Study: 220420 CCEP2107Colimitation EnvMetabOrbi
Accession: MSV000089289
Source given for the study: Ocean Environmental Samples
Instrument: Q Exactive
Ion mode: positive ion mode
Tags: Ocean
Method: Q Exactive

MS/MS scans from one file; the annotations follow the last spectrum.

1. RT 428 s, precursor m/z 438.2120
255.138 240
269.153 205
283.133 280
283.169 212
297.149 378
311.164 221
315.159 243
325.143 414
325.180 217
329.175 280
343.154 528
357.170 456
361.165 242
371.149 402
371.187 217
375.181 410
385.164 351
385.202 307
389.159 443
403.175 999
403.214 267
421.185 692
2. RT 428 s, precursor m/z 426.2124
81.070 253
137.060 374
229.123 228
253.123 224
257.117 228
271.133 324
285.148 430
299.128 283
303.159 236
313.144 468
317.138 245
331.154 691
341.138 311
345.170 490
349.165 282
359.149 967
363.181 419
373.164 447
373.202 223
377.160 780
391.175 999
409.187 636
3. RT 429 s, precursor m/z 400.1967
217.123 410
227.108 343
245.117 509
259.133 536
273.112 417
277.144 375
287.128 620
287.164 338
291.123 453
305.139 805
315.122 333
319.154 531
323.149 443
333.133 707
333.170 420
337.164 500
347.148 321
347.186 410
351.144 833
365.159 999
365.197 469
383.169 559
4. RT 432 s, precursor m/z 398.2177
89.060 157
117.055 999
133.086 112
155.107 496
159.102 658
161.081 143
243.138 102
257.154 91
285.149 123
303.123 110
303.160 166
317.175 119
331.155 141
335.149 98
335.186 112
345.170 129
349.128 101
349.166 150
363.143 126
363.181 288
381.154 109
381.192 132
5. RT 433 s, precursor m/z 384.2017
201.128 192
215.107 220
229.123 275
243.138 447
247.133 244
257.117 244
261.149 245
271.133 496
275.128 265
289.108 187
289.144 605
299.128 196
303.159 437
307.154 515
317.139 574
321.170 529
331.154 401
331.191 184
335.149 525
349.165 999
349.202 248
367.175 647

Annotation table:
1 (438.2120): Ion C22H32NO8+, likely [M+NH4]+ of C22H28O8; structure open.
2 (426.2124): Fragment formulas: 409.187 C21H29O8+, 391.175 C21H27O7+, 377.160 C20H25O7+, 359.149 C20H23O6+, 345.170 C20H25O5+, 331.154 C19H23O5+. Ion C21H32NO8+, likely [M+NH4]+ of C21H28O8; structure open.
3 (400.1967): Fragment formulas: 383.169 C19H27O8+, 365.159 C19H25O7+, 351.144 C18H23O7+, 333.133 C18H21O6+, 305.139 C17H21O5+, 287.128 C17H19O4+. Ion C19H30NO8+, likely [M+NH4]+ of C19H26O8; structure open.
4 (398.2177): Fragment formulas: 363.181 C20H27O6+, 303.160 C18H23O4+, 159.102 C8H15O3+, 155.107 C9H15O2+, 117.055 C5H9O3+, 89.060 C4H9O2+. Ion C20H32NO7+, likely [M+NH4]+ of C20H28O7; structure open.
5 (384.2017): Assigned ions: 367.175 C19H27O7+, 349.165 C19H25O6+, 289.144 C17H21O4+. Ion C19H30NO7+, likely [M+NH4]+ of C19H26O7; structure open.
